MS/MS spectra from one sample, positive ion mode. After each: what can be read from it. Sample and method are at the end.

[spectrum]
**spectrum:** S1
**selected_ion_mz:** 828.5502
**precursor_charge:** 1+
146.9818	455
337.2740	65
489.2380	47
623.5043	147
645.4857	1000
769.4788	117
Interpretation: Ion C46H80NNaO8P+, likely [M+Na]+ of C46H80NO8P; structure open. Likely class: Glycerophospholipids. RT = 17.3 min.
Assigned peaks: 146.9818 C2H5NaO4P+ | 337.2740 C21H37O3+ | 489.2380 C25H39NaO6P+ | 623.5043 C41H67O4+ | 769.4788 C43H71NaO8P+

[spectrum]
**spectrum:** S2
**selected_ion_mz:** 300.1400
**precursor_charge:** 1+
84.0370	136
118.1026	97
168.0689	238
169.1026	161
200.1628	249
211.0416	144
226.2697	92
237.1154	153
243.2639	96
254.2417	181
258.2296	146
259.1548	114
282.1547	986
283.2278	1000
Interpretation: No confident match or formula. RT = 9.3 min

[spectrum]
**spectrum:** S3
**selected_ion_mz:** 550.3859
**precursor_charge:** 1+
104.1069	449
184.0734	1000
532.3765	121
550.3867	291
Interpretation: Level 3: LPC 20:1 | C28H56NO7P | [M+H]+. The chain is known only by its carbons and double bonds. RT = 9.2 min.
Assigned peaks: 104.1069 C5H14NO+ | 184.0734 C5H15NO4P+ | 532.3765 C28H55NO6P+ | 550.3867 precursor

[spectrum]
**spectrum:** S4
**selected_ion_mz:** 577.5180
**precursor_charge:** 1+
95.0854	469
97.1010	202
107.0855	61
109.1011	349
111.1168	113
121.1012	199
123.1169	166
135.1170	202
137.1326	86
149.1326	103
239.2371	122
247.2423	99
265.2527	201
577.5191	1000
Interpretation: Composition C37H69O4+; not identified further. Likely class: Glycerolipids. RT = 16.7 min.
Assigned peaks: 95.0854 C7H11+ | 97.1010 C7H13+ | 107.0855 C8H11+ | 109.1011 C8H13+ | 111.1168 C8H15+ | 121.1012 C9H13+ | 123.1169 C9H15+ | 135.1170 C10H15+ | 137.1326 C10H17+ | 149.1326 C11H17+ | 239.2371 C16H31O+ | 247.2423 C18H31+ | 265.2527 C18H33O+ | 577.5191 precursor

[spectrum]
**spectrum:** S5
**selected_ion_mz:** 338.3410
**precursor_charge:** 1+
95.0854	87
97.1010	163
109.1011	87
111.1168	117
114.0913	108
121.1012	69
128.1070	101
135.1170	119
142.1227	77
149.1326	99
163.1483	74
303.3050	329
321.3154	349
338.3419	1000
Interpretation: FA 22:1 amide, C22H43NO, [M+H]+ (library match). Compound class: fatty acid amide. RT = 13.9 min.
Assigned peaks: 97.1010 C7H13+ | 109.1011 C8H13+ | 111.1168 C8H15+ | 114.0913 C6H12NO+ | 121.1012 C9H13+ | 128.1070 C7H14NO+ | 135.1170 C10H15+ | 142.1227 C8H16NO+ | 149.1326 C11H17+ | 163.1483 C12H19+ | 303.3050 C22H39+ | 321.3154 C22H41O+ | 338.3419 precursor

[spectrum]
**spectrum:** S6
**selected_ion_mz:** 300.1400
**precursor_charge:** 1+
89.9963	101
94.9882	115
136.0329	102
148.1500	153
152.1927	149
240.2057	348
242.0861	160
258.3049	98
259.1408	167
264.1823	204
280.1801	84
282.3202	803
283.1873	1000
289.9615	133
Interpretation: No confident match or formula. RT = 13.0 min

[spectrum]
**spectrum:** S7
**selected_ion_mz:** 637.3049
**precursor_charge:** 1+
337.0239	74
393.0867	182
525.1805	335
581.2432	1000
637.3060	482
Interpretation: Level 4: C29H48O15 | [M+H]+. RT = 8.4 min.
Assigned peaks: 337.0239 C7H13O15+ | 393.0867 C11H21O15+ | 525.1805 C21H33O15+ | 581.2432 C25H41O15+ | 637.3060 precursor

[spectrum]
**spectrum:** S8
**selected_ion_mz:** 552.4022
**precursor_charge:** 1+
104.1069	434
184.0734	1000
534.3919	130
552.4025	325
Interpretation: [M+H]+ of LPC 20:0, C28H58NO7P (rule-based lipid annotation). RT = 11.0 min.
Assigned peaks: 104.1069 C5H14NO+ | 184.0734 C5H15NO4P+ | 534.3919 C28H57NO6P+ | 552.4025 precursor

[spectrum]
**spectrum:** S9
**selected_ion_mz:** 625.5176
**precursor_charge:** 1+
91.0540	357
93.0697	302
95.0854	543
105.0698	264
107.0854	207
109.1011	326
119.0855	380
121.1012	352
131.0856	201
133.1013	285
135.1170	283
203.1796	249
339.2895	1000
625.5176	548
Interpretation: Ion C41H69O4+, likely [M+H-H2O]+ of C41H70O5; structure open. Likely class: Glycerolipids. RT = 15.2 min.
Assigned peaks: 91.0540 C7H7+ | 93.0697 C7H9+ | 95.0854 C7H11+ | 105.0698 C8H9+ | 107.0854 C8H11+ | 109.1011 C8H13+ | 119.0855 C9H11+ | 121.1012 C9H13+ | 131.0856 C10H11+ | 133.1013 C10H13+ | 135.1170 C10H15+ | 203.1796 C15H23+ | 339.2895 C21H39O3+ | 625.5176 precursor

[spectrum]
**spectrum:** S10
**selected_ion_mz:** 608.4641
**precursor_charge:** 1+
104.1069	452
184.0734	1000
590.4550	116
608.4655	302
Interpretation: Level 3: LPC 24:0 | C32H66NO7P | [M+H]+. RT = 15.9 min.
Assigned peaks: 104.1069 C5H14NO+ | 184.0734 C5H15NO4P+ | 590.4550 C32H65NO6P+ | 608.4655 precursor

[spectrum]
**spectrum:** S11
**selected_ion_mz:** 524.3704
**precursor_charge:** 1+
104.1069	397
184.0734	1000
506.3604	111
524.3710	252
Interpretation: Fragments are those of a lysophosphatidylcholine. Mass fits LPC 18:0, C26H54NO7P, as [M+H]+. RT = 9.5 min.
Assigned peaks: 104.1069 C5H14NO+ | 184.0734 C5H15NO4P+ | 506.3604 C26H53NO6P+ | 524.3710 precursor

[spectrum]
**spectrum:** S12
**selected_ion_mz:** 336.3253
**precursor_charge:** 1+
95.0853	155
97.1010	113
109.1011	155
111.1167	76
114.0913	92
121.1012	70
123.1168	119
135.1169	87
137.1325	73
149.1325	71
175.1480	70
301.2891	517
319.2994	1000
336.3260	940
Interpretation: Composition C22H42NO+; not identified further. RT = 12.4 min.
Assigned peaks: 95.0853 C7H11+ | 97.1010 C7H13+ | 109.1011 C8H13+ | 111.1167 C8H15+ | 114.0913 C6H12NO+ | 121.1012 C9H13+ | 123.1168 C9H15+ | 135.1169 C10H15+ | 137.1325 C10H17+ | 149.1325 C11H17+ | 175.1480 C13H19+ | 301.2891 C22H37+ | 319.2994 C22H39O+ | 336.3260 precursor

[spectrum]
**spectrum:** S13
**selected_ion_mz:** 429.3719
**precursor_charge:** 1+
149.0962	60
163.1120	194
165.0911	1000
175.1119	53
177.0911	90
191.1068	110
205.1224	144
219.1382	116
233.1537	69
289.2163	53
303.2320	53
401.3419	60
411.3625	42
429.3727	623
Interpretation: Composition C29H49O2+; not identified further. Likely class: Prenol lipids. RT = 15.7 min.
Assigned peaks: 149.0962 C10H13O+ | 163.1120 C11H15O+ | 165.0911 C10H13O2+ | 175.1119 C12H15O+ | 177.0911 C11H13O2+ | 191.1068 C12H15O2+ | 205.1224 C13H17O2+ | 219.1382 C14H19O2+ | 233.1537 C15H21O2+ | 289.2163 C19H29O2+ | 303.2320 C20H31O2+ | 401.3419 C27H45O2+ | 411.3625 C29H47O+ | 429.3727 precursor

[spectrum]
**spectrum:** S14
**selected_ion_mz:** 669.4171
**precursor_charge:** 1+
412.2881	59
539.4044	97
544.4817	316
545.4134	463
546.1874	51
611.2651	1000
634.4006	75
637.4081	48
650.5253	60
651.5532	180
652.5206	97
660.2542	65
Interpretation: Not annotated. RT = 16.3 min

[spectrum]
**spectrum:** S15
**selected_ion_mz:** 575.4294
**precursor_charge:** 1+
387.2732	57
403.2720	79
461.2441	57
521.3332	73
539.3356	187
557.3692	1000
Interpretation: Not annotated. RT = 9.0 min

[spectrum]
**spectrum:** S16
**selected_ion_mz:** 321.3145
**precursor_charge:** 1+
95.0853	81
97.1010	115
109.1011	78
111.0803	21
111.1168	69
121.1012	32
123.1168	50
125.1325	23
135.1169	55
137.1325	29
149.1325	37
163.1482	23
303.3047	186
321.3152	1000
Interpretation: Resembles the [M+H-H2O]+ spectrum of Lactobacillic acid (CCCCCCC1CC1CCCCCCCCCC(=O)O, m/z 279.2682); the precursor differs by +C3H6. Ion formula C22H41O+. RT = 13.9 min.
Assigned peaks: 95.0853 C7H11+ | 97.1010 C7H13+ | 109.1011 C8H13+ | 111.0803 C7H11O+ | 111.1168 C8H15+ | 121.1012 C9H13+ | 123.1168 C9H15+ | 125.1325 C9H17+ | 135.1169 C10H15+ | 137.1325 C10H17+ | 149.1325 C11H17+ | 163.1482 C12H19+ | 303.3047 C22H39+ | 321.3152 precursor

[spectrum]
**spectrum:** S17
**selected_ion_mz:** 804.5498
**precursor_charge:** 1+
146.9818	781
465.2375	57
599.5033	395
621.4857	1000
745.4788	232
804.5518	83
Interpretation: Ion C44H80NNaO8P+, likely [M+Na]+ of C44H80NO8P; structure open. Likely class: Glycerophospholipids. RT = 17.7 min.
Assigned peaks: 146.9818 C2H5NaO4P+ | 465.2375 C23H39NaO6P+ | 599.5033 C39H67O4+ | 745.4788 C41H71NaO8P+ | 804.5518 precursor

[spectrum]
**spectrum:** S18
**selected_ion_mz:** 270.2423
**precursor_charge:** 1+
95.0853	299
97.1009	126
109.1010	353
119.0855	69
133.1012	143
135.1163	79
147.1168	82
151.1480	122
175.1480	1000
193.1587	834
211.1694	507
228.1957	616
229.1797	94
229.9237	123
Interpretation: Composition C16H32NO2+; not identified further. RT = 9.8 min.
Assigned peaks: 95.0853 C7H11+ | 97.1009 C7H13+ | 109.1010 C8H13+ | 119.0855 C9H11+ | 133.1012 C10H13+ | 135.1163 C10H15+ | 147.1168 C11H15+ | 151.1480 C11H19+ | 175.1480 C13H19+ | 193.1587 C13H21O+ | 211.1694 C13H23O2+ | 228.1957 C13H26NO2+

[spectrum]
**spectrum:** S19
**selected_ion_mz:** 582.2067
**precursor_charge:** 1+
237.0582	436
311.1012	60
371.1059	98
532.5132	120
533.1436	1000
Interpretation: Unknown. RT = 14.3 min

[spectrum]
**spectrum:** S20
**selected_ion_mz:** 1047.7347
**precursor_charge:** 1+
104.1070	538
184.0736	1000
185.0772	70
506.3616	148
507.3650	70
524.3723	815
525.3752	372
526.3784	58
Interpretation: Composition C52H109N2O14P2+; not identified further. RT = 9.1 min.
Assigned peaks: 104.1070 C5H14NO+ | 184.0736 C5H15NO4P+

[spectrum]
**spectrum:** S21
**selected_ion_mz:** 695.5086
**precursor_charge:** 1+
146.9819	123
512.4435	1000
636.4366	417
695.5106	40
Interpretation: Ion C37H73N2NaO6P+, likely [M+Na]+ of C37H73N2O6P; structure open. Likely class: Sphingolipids. RT = 14.0 min.
Assigned peaks: 146.9819 C2H5NaO4P+ | 512.4435 C32H59NNaO2+ | 636.4366 C34H64NNaO6P+ | 695.5106 precursor

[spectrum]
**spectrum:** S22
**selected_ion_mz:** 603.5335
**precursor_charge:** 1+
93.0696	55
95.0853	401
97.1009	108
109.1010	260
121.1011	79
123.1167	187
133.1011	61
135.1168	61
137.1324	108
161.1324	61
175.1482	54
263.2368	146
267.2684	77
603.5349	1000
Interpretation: Ion C39H71O4+, likely [M+H-H2O]+ of C39H72O5; structure open. Likely class: Glycerolipids. RT = 17.3 min.
Assigned peaks: 93.0696 C7H9+ | 95.0853 C7H11+ | 97.1009 C7H13+ | 109.1010 C8H13+ | 121.1011 C9H13+ | 123.1167 C9H15+ | 133.1011 C10H13+ | 135.1168 C10H15+ | 137.1324 C10H17+ | 161.1324 C12H17+ | 175.1482 C13H19+ | 263.2368 C18H31O+ | 267.2684 C18H35O+ | 603.5349 precursor

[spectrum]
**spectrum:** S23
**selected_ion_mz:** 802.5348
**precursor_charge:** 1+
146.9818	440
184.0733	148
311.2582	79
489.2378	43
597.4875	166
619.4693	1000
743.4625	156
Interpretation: Ion C44H78NNaO8P+, likely [M+Na]+ of C44H78NO8P; structure open. Likely class: Glycerophospholipids. RT = 16.9 min.
Assigned peaks: 146.9818 C2H5NaO4P+ | 311.2582 C19H35O3+ | 489.2378 C25H39NaO6P+ | 597.4875 C39H65O4+ | 743.4625 C41H69NaO8P+

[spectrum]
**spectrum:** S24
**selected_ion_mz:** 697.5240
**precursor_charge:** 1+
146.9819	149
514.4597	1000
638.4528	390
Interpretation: Lipid SM 32:1;O2 (C37H75N2O6P, [M+Na]+); chains and positions are not fixed. RT = 15.9 min.
Assigned peaks: 146.9819 C2H5NaO4P+ | 514.4597 C32H61NNaO2+ | 638.4528 C34H66NNaO6P+

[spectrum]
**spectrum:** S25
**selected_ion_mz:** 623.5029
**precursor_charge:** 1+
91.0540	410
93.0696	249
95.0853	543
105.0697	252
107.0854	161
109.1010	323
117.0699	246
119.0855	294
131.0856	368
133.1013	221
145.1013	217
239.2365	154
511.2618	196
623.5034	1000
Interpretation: Ion C41H67O4+, likely [M+H-H2O]+ of C41H68O5; structure open. Likely class: Glycerolipids. RT = 14.5 min.
Assigned peaks: 91.0540 C7H7+ | 93.0696 C7H9+ | 95.0853 C7H11+ | 105.0697 C8H9+ | 107.0854 C8H11+ | 109.1010 C8H13+ | 117.0699 C9H9+ | 119.0855 C9H11+ | 131.0856 C10H11+ | 133.1013 C10H13+ | 145.1013 C11H13+ | 239.2365 C16H31O+ | 623.5034 precursor

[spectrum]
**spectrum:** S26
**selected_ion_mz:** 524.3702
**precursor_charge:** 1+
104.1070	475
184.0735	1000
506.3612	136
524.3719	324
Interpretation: LPC 18:0, C26H54NO7P, [M+H]+; lysophosphatidylcholine by its class-specific fragments. RT = 9.0 min.
Assigned peaks: 104.1070 C5H14NO+ | 184.0735 C5H15NO4P+ | 506.3612 C26H53NO6P+ | 524.3719 precursor

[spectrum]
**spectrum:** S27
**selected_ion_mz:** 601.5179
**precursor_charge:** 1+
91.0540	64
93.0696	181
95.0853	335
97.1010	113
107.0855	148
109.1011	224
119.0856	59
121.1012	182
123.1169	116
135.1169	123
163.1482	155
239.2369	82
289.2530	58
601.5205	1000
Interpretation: Ion C39H69O4+, likely [M+H-H2O]+ of C39H70O5; structure open. Likely class: Glycerolipids. RT = 15.8 min.
Assigned peaks: 91.0540 C7H7+ | 93.0696 C7H9+ | 95.0853 C7H11+ | 97.1010 C7H13+ | 107.0855 C8H11+ | 109.1011 C8H13+ | 119.0856 C9H11+ | 121.1012 C9H13+ | 123.1169 C9H15+ | 135.1169 C10H15+ | 163.1482 C12H19+ | 239.2369 C16H31O+ | 289.2530 C20H33O+ | 601.5205 precursor

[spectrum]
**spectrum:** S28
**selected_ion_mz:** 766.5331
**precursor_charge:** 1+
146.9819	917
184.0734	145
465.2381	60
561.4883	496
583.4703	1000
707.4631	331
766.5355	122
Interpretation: Ion C41H78NNaO8P+, likely [M+Na]+ of C41H78NO8P; structure open. Likely class: Glycerophospholipids. RT = 17.9 min.
Assigned peaks: 146.9819 C2H5NaO4P+ | 465.2381 C23H39NaO6P+ | 561.4883 C36H65O4+ | 707.4631 C38H69NaO8P+ | 766.5355 precursor

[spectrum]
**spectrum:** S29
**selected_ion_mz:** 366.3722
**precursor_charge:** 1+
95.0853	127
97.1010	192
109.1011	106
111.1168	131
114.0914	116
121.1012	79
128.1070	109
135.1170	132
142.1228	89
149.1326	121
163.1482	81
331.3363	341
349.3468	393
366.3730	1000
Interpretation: Ion C24H48NO+, likely [M+H]+ of C24H47NO; structure open. Likely class: Fatty Acyls. RT = 16.4 min.
Assigned peaks: 95.0853 C7H11+ | 97.1010 C7H13+ | 109.1011 C8H13+ | 111.1168 C8H15+ | 114.0914 C6H12NO+ | 121.1012 C9H13+ | 128.1070 C7H14NO+ | 135.1170 C10H15+ | 142.1228 C8H16NO+ | 149.1326 C11H17+ | 163.1482 C12H19+ | 331.3363 C24H43+ | 349.3468 C24H45O+ | 366.3730 precursor

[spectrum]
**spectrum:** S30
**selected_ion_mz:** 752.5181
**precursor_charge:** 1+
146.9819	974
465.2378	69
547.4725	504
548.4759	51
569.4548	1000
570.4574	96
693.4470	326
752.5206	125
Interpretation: Ion C40H76NNaO8P+, likely [M+Na]+ of C40H76NO8P; structure open. RT = 16.8 min.
Assigned peaks: 146.9819 C2H5NaO4P+ | 465.2378 C23H39NaO6P+ | 547.4725 C35H63O4+ | 693.4470 C37H67NaO8P+ | 752.5206 precursor

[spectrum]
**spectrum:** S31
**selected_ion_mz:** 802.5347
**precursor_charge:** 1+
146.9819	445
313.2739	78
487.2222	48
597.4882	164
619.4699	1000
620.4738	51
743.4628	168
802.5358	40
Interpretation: Ion C44H78NNaO8P+, likely [M+Na]+ of C44H78NO8P; structure open. Likely class: Glycerophospholipids. RT = 17.3 min.
Assigned peaks: 146.9819 C2H5NaO4P+ | 313.2739 C19H37O3+ | 487.2222 C25H37NaO6P+ | 597.4882 C39H65O4+ | 743.4628 C41H69NaO8P+ | 802.5358 precursor

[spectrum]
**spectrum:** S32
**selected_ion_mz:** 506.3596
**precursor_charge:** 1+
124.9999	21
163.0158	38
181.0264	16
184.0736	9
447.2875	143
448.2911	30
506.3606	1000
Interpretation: Lipid LPC O-18:2 (C26H52NO6P, [M+H]+), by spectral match. The chain is known only by its carbons and double bonds. (ether lysophosphatidylcholine). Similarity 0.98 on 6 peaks. RT = 9.1 min.
Assigned peaks: 124.9999 C2H6O4P+ | 163.0158 C5H8O4P+ | 181.0264 C5H10O5P+ | 184.0736 C5H15NO4P+ | 447.2875 C23H44O6P+ | 506.3606 precursor

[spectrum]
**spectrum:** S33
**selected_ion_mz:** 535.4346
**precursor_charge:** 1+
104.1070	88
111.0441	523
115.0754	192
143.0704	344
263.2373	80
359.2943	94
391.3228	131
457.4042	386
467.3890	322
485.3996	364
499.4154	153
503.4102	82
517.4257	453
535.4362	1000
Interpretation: Ion formula probably C33H59O5+. RT = 9.1 min.
Assigned peaks: 111.0441 C6H7O2+ | 115.0754 C6H11O2+ | 143.0704 C7H11O3+ | 263.2373 C18H31O+ | 359.2943 C24H39O2+ | 457.4042 C31H53O2+ | 467.3890 C32H51O2+ | 485.3996 C32H53O3+ | 499.4154 C33H55O3+ | 503.4102 C32H55O4+ | 517.4257 C33H57O4+ | 535.4362 precursor

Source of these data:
Source: Homo sapiens
Acquired on: LTQ Velos ETD
Clinical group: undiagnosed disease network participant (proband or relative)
Method: LC-MS/MS lipidomics positive mode
Material: blood plasma
Project: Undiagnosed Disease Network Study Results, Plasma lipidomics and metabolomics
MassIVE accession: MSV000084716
